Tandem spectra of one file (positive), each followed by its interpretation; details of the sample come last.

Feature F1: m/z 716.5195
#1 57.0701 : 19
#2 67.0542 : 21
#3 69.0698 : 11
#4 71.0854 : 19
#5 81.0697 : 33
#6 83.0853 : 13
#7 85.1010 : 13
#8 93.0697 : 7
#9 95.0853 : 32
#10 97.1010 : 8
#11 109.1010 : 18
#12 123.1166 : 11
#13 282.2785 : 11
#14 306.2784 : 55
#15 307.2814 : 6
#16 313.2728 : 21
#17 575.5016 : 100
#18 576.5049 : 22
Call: [M+H]+ of PE 34:2, C39H74NO8P (rule-based lipid annotation). Eluted at 9.4 min.
Annotated peaks: 575.5016 = C37H67O4+; 313.2728 = C19H37O3+; 306.2784 = C20H36NO+; 282.2785 = C18H36NO+; 123.1166 = C9H15+; 109.1010 = C8H13+; 97.1010 = C7H13+; 95.0853 = C7H11+; 93.0697 = C7H9+; 85.1010 = C6H13+; 83.0853 = C6H11+; 81.0697 = C6H9+; 71.0854 = C5H11+; 69.0698 = C5H9+; 67.0542 = C5H7+; 57.0701 = C4H9+

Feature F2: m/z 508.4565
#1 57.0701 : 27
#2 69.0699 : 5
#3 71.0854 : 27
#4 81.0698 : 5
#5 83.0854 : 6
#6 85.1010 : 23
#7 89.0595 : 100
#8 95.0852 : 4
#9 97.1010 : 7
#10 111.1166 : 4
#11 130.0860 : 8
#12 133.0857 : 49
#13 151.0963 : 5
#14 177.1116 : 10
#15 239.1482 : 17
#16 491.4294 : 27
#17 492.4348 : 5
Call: Likely formula C28H58O6 ([M+NH4]+, ion C28H62NO6+). Likely class: Organooxygen compounds. Eluted at 9.4 min.
Annotated peaks: 491.4294 = C28H59O6+; 239.1482 = C10H23O6+; 151.0963 = C6H15O4+; 111.1166 = C8H15+; 97.1010 = C7H13+; 95.0852 = C7H11+; 85.1010 = C6H13+; 83.0854 = C6H11+; 81.0698 = C6H9+; 71.0854 = C5H11+; 69.0699 = C5H9+; 57.0701 = C4H9+
Ranked candidates for C28H58O6 [M+NH4]+: 2-[2-[2-[2-(2-octadecoxyethoxy)ethoxy]ethoxy]ethoxy]ethanol, CCCCCCCCCCCCCCCCCCOCCOCCOCCOCCOCCO: 0.49; something else: 0.51

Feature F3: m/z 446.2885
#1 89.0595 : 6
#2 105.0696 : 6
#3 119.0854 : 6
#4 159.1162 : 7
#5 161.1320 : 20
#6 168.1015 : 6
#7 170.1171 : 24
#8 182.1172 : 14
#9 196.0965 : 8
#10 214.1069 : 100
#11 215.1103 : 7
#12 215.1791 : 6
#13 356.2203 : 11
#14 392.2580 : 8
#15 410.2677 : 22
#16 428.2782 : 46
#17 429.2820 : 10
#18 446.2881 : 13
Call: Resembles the [M+H]+ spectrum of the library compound (CCC(C)c1c(O)c(C(=O)C2C3C(C)CC(C)CC3C=CC2C2(C)OC2C)c(O)n1C, m/z 430.2952); the precursor differs by +O. Formula C26H39NO5, [M+H]+. Most simply an extra oxygen (hydroxylated or oxidized form), position undetermined. Treat the relationship as a lead only. Eluted at 9.5 min.
Annotated peaks: 446.2881 = C26H40NO5+ (precursor); 428.2782 = C26H38NO4+; 410.2677 = C26H36NO3+; 356.2203 = C22H30NO3+; 215.1791 = C16H23+; 214.1069 = C10H16NO4+; 196.0965 = C10H14NO3+; 182.1172 = C10H16NO2+; 170.1171 = C9H16NO2+; 168.1015 = C9H14NO2+; 161.1320 = C12H17+; 159.1162 = C12H15+; 119.0854 = C9H11+; 105.0696 = C8H9+

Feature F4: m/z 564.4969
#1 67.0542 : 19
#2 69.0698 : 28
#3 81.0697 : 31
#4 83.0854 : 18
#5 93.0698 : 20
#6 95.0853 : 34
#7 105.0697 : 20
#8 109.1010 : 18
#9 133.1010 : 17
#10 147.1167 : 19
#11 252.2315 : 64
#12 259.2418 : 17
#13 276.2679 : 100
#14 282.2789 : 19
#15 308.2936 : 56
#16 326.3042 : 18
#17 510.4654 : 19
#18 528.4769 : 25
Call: Ion formula C35H66NO4+; adduct and structure open. Eluted at 9.5 min.
Annotated peaks: 528.4769 = C35H62NO2+; 510.4654 = C35H60NO+; 326.3042 = C20H40NO2+; 308.2936 = C20H38NO+; 282.2789 = C18H36NO+; 276.2679 = C19H34N+; 259.2418 = C19H31+; 252.2315 = C16H30NO+; 147.1167 = C11H15+; 133.1010 = C10H13+; 109.1010 = C8H13+; 105.0697 = C8H9+; 95.0853 = C7H11+; 93.0698 = C7H9+; 83.0854 = C6H11+; 81.0697 = C6H9+; 69.0698 = C5H9+; 67.0542 = C5H7+

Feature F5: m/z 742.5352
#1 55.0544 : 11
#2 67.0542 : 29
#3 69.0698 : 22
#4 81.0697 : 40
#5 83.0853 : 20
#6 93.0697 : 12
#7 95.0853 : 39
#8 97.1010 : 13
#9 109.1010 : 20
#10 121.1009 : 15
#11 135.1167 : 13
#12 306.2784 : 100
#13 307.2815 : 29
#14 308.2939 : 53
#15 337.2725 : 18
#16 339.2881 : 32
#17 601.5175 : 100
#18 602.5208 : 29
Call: phosphatidylethanolamine; PE 36:3; C41H76NO8P; [M+H]+. Eluted at 9.5 min.
Annotated peaks: 601.5175 = C39H69O4+; 339.2881 = C21H39O3+; 337.2725 = C21H37O3+; 308.2939 = C20H38NO+; 306.2784 = C20H36NO+; 135.1167 = C10H15+; 121.1009 = C9H13+; 109.1010 = C8H13+; 97.1010 = C7H13+; 95.0853 = C7H11+; 93.0697 = C7H9+; 83.0853 = C6H11+; 81.0697 = C6H9+; 69.0698 = C5H9+; 67.0542 = C5H7+; 55.0544 = C4H7+

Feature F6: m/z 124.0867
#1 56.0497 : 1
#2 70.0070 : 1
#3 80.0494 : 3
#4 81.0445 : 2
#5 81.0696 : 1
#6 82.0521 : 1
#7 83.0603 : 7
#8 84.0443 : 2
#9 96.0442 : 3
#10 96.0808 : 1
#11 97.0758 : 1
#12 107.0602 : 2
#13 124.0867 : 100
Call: Ion formula C6H10N3+; adduct and structure open. Eluted at 9.5 min.
Annotated peaks: 124.0867 = C6H10N3+ (precursor); 107.0602 = C6H7N2+; 97.0758 = C5H9N2+; 83.0603 = C4H7N2+; 81.0445 = C4H5N2+; 80.0494 = C5H6N+; 56.0497 = C3H6N+

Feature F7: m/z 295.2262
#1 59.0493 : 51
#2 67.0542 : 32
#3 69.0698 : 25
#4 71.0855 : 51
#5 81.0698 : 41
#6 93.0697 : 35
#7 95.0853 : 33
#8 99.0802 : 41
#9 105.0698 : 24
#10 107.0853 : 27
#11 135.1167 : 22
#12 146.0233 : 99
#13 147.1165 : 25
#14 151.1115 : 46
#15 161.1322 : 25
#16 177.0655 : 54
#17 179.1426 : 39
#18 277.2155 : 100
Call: Ion formula C18H31O3+; adduct and structure open. Eluted at 9.6 min.
Annotated peaks: 277.2155 = C18H29O2+; 179.1426 = C12H19O+; 161.1322 = C12H17+; 151.1115 = C10H15O+; 147.1165 = C11H15+; 135.1167 = C10H15+; 107.0853 = C8H11+; 105.0698 = C8H9+; 99.0802 = C6H11O+; 95.0853 = C7H11+; 93.0697 = C7H9+; 81.0698 = C6H9+; 71.0855 = C5H11+; 69.0698 = C5H9+; 67.0542 = C5H7+; 59.0493 = C3H7O+

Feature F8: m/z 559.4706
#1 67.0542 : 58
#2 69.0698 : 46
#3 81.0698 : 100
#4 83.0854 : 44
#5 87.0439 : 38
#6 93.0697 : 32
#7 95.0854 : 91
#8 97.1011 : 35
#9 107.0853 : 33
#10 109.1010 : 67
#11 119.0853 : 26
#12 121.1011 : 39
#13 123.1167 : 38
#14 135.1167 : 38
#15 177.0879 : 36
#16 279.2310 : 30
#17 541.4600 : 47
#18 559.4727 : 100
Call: Best ion formula, uncertain: C36H63O4+. Eluted at 9.6 min.
Annotated peaks: 559.4727 = C36H63O4+ (precursor); 541.4600 = C36H61O3+; 279.2310 = C18H31O2+; 135.1167 = C10H15+; 123.1167 = C9H15+; 121.1011 = C9H13+; 119.0853 = C9H11+; 109.1010 = C8H13+; 107.0853 = C8H11+; 97.1011 = C7H13+; 95.0854 = C7H11+; 93.0697 = C7H9+; 87.0439 = C4H7O2+; 83.0854 = C6H11+; 81.0698 = C6H9+; 69.0698 = C5H9+; 67.0542 = C5H7+

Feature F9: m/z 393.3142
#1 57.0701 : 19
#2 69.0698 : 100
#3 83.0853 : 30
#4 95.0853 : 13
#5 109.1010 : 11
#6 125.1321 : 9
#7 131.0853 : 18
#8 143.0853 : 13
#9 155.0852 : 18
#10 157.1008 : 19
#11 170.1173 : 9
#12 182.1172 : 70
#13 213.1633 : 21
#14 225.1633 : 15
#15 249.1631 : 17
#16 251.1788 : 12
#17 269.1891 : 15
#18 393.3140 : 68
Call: Ion formula C28H41O+; adduct and structure open. Likely class: Steroids and steroid derivatives. Eluted at 9.6 min.
Annotated peaks: 393.3140 = C28H41O+ (precursor); 269.1891 = C19H25O+; 251.1788 = C19H23+; 249.1631 = C19H21+; 225.1633 = C17H21+; 213.1633 = C16H21+; 157.1008 = C12H13+; 155.0852 = C12H11+; 143.0853 = C11H11+; 131.0853 = C10H11+; 125.1321 = C9H17+; 109.1010 = C8H13+; 95.0853 = C7H11+; 83.0853 = C6H11+; 69.0698 = C5H9+; 57.0701 = C4H9+

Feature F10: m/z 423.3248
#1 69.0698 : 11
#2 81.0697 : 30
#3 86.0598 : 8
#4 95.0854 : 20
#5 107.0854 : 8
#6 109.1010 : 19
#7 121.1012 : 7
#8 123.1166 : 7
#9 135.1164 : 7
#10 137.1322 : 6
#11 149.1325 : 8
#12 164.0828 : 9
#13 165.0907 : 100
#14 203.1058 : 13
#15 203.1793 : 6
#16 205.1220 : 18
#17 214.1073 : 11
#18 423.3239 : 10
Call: Ion formula C29H43O2+; adduct and structure open. Likely class: Prenol lipids. Eluted at 9.6 min.
Annotated peaks: 423.3239 = C29H43O2+ (precursor); 205.1220 = C13H17O2+; 203.1793 = C15H23+; 203.1058 = C13H15O2+; 165.0907 = C10H13O2+; 149.1325 = C11H17+; 137.1322 = C10H17+; 135.1164 = C10H15+; 123.1166 = C9H15+; 121.1012 = C9H13+; 109.1010 = C8H13+; 107.0854 = C8H11+; 95.0854 = C7H11+; 81.0697 = C6H9+; 69.0698 = C5H9+
Ranked candidates: Vatiquinone, CC(C)=CCCC(C)=CCCC(C)=CCCC(C)(O)CCC1=C(C)C(=O)C(C)=C(C)C1=O as [M+H-H2O]+: 0.30; CC(C)=CCCC(C)=CC=CC(C)=CCCC1(C)CCc2c(C)c(O)c(C)c(C)c2O1 as [M+H]+: 0.10; something else: 0.60

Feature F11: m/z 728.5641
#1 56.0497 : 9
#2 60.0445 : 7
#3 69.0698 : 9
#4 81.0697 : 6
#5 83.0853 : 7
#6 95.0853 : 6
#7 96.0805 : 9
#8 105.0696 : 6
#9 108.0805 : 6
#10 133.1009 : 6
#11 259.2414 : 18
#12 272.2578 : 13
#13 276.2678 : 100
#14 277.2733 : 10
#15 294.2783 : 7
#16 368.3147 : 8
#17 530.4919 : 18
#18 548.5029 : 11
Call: Lipid HexCer 35:2;O3 (C41H77NO9, [M+H]+); chains and positions are not fixed. Eluted at 9.7 min.
Annotated peaks: 548.5029 = C35H66NO3+; 530.4919 = C35H64NO2+; 368.3147 = C22H42NO3+; 294.2783 = C19H36NO+; 276.2678 = C19H34N+; 272.2578 = C16H34NO2+; 259.2414 = C19H31+; 133.1009 = C10H13+; 108.0805 = C7H10N+; 105.0696 = C8H9+; 96.0805 = C6H10N+; 95.0853 = C7H11+; 83.0853 = C6H11+; 81.0697 = C6H9+; 69.0698 = C5H9+; 60.0445 = C2H6NO+; 56.0497 = C3H6N+

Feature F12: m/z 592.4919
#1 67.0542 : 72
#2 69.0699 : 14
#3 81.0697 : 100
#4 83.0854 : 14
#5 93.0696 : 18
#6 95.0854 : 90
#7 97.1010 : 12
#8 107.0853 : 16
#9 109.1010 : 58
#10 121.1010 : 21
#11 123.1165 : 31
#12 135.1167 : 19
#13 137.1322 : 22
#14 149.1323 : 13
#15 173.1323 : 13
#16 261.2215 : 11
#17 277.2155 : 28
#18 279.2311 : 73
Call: Ion formula C36H66NO5+; adduct and structure open. Eluted at 9.8 min.
Annotated peaks: 279.2311 = C18H31O2+; 277.2155 = C18H29O2+; 261.2215 = C18H29O+; 173.1323 = C13H17+; 149.1323 = C11H17+; 137.1322 = C10H17+; 135.1167 = C10H15+; 123.1165 = C9H15+; 121.1010 = C9H13+; 109.1010 = C8H13+; 107.0853 = C8H11+; 97.1010 = C7H13+; 95.0854 = C7H11+; 93.0696 = C7H9+; 83.0854 = C6H11+; 81.0697 = C6H9+; 69.0699 = C5H9+; 67.0542 = C5H7+

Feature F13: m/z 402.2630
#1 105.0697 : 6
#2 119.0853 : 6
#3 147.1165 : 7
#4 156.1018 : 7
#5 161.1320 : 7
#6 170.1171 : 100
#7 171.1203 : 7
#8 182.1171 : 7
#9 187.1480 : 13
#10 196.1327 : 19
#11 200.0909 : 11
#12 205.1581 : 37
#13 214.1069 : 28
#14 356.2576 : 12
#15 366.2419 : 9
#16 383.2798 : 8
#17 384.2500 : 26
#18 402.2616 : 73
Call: Likely formula C24H35NO4 ([M+H]+, ion C24H36NO4+). Eluted at 9.8 min.
Annotated peaks: 402.2616 = C24H36NO4+ (precursor); 366.2419 = C24H32NO2+; 356.2576 = C23H34NO2+; 214.1069 = C10H16NO4+; 205.1581 = C14H21O+; 200.0909 = C9H14NO4+; 196.1327 = C11H18NO2+; 187.1480 = C14H19+; 182.1171 = C10H16NO2+; 170.1171 = C9H16NO2+; 161.1320 = C12H17+; 156.1018 = C8H14NO2+; 147.1165 = C11H15+; 119.0853 = C9H11+; 105.0697 = C8H9+

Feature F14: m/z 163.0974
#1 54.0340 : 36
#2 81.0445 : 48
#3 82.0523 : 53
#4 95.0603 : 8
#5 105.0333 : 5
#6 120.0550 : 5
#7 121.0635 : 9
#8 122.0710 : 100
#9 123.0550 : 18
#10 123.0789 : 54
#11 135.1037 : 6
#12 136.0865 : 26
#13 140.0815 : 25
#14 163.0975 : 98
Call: Ion formula C8H11N4+; adduct and structure open. Eluted at 9.9 min.
Annotated peaks: 163.0975 = C8H11N4+ (precursor); 136.0865 = C7H10N3+; 123.0789 = C6H9N3+•; 122.0710 = C6H8N3+; 120.0550 = C6H6N3+; 95.0603 = C5H7N2+; 81.0445 = C4H5N2+; 54.0340 = C3H4N+

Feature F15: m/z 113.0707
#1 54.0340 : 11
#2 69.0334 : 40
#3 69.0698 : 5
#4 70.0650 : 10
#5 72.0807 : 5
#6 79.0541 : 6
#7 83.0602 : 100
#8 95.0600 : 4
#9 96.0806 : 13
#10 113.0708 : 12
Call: Ion formula C5H9N2O+; adduct and structure open. Eluted at 9.9 min.
Annotated peaks: 113.0708 = C5H9N2O+ (precursor); 95.0600 = C5H7N2+; 83.0602 = C4H7N2+; 70.0650 = C4H8N+; 69.0334 = C4H5O+; 54.0340 = C3H4N+
Ranked candidates for C5H8N2O [M+H]+: 2H-pyrimidin-1-ylmethanol, OCN1C=CC=NC1: 0.11; something else: 0.89

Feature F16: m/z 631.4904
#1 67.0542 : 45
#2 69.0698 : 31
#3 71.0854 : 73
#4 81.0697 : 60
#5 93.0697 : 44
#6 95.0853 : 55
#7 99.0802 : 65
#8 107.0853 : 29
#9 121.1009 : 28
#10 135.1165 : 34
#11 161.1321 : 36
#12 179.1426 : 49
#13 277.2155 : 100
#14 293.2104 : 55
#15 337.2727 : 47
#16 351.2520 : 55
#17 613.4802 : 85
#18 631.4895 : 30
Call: Ion formula C39H67O6+; adduct and structure open. Likely class: Glycerolipids. Eluted at 9.9 min.
Annotated peaks: 631.4895 = C39H67O6+ (precursor); 613.4802 = C39H65O5+; 351.2520 = C21H35O4+; 337.2727 = C21H37O3+; 293.2104 = C18H29O3+; 277.2155 = C18H29O2+; 179.1426 = C12H19O+; 161.1321 = C12H17+; 135.1165 = C10H15+; 121.1009 = C9H13+; 107.0853 = C8H11+; 99.0802 = C6H11O+; 95.0853 = C7H11+; 93.0697 = C7H9+; 81.0697 = C6H9+; 71.0854 = C5H11+; 69.0698 = C5H9+; 67.0542 = C5H7+

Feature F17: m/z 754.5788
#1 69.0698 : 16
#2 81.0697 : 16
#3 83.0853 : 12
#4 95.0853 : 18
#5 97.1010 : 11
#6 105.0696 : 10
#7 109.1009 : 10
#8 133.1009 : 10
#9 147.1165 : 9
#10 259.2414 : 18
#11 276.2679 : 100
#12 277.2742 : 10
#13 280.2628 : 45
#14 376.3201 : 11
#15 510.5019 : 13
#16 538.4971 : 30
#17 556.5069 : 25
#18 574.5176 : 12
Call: Likely formula C43H79NO9 ([M+H]+, ion C43H80NO9+). Eluted at 10.0 min.
Annotated peaks: 574.5176 = C37H68NO3+; 556.5069 = C37H66NO2+; 510.5019 = C36H64N+; 376.3201 = C24H42NO2+; 280.2628 = C18H34NO+; 276.2679 = C19H34N+; 259.2414 = C19H31+; 147.1165 = C11H15+; 133.1009 = C10H13+; 109.1009 = C8H13+; 105.0696 = C8H9+; 97.1010 = C7H13+; 95.0853 = C7H11+; 83.0853 = C6H11+; 81.0697 = C6H9+; 69.0698 = C5H9+

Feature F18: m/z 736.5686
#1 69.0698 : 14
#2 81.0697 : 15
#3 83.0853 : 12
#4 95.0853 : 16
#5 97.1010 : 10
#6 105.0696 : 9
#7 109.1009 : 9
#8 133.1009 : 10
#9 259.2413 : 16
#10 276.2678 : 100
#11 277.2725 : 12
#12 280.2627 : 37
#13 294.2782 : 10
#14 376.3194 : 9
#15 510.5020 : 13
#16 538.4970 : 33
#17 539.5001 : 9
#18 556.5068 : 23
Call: Likely formula C43H77NO8 ([M+H]+, ion C43H78NO8+). Eluted at 10.0 min.
Annotated peaks: 556.5068 = C37H66NO2+; 538.4970 = C37H64NO+; 510.5020 = C36H64N+; 376.3194 = C24H42NO2+; 294.2782 = C19H36NO+; 280.2627 = C18H34NO+; 276.2678 = C19H34N+; 259.2413 = C19H31+; 133.1009 = C10H13+; 109.1009 = C8H13+; 105.0696 = C8H9+; 97.1010 = C7H13+; 95.0853 = C7H11+; 83.0853 = C6H11+; 81.0697 = C6H9+; 69.0698 = C5H9+

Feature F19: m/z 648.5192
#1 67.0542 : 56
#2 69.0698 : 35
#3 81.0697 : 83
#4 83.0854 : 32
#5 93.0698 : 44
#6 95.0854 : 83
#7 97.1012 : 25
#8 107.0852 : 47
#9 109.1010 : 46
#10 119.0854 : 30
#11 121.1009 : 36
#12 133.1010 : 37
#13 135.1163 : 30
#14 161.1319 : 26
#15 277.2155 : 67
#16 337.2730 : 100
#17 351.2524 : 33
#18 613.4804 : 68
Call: Ion formula C39H70NO6+; adduct and structure open. Eluted at 10.0 min.
Annotated peaks: 613.4804 = C39H65O5+; 351.2524 = C21H35O4+; 337.2730 = C21H37O3+; 277.2155 = C18H29O2+; 161.1319 = C12H17+; 135.1163 = C10H15+; 133.1010 = C10H13+; 121.1009 = C9H13+; 119.0854 = C9H11+; 109.1010 = C8H13+; 107.0852 = C8H11+; 97.1012 = C7H13+; 95.0854 = C7H11+; 93.0698 = C7H9+; 83.0854 = C6H11+; 81.0697 = C6H9+; 69.0698 = C5H9+; 67.0542 = C5H7+

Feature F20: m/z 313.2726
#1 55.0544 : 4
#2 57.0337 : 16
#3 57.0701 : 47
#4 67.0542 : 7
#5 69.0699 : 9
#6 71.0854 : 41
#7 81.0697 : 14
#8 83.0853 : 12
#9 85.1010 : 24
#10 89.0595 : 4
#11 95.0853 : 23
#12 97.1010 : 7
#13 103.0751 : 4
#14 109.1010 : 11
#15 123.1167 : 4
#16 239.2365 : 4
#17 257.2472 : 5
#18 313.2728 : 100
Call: Ion formula C19H37O3+; adduct and structure open. Likely class: Glycerolipids. Eluted at 10.0 min.
Annotated peaks: 313.2728 = C19H37O3+ (precursor); 257.2472 = C16H33O2+; 239.2365 = C16H31O+; 123.1167 = C9H15+; 109.1010 = C8H13+; 103.0751 = C5H11O2+; 97.1010 = C7H13+; 95.0853 = C7H11+; 85.1010 = C6H13+; 83.0853 = C6H11+; 81.0697 = C6H9+; 71.0854 = C5H11+; 69.0699 = C5H9+; 67.0542 = C5H7+; 57.0701 = C4H9+; 57.0337 = C3H5O+; 55.0544 = C4H7+

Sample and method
Organism listed for the study: Alternaria
MS platform: Q Exactive
Preparation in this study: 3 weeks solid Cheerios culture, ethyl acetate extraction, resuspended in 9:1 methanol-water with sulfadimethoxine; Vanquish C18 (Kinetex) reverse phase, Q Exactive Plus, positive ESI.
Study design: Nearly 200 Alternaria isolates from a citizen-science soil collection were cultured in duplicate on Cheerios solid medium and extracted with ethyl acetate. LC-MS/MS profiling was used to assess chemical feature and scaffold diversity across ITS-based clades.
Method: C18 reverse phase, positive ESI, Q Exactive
Material: fungal culture extract
Time: 3 weeks
Extract: ethyl acetate
Data set: Chemical and Genetic Fungal Diversity
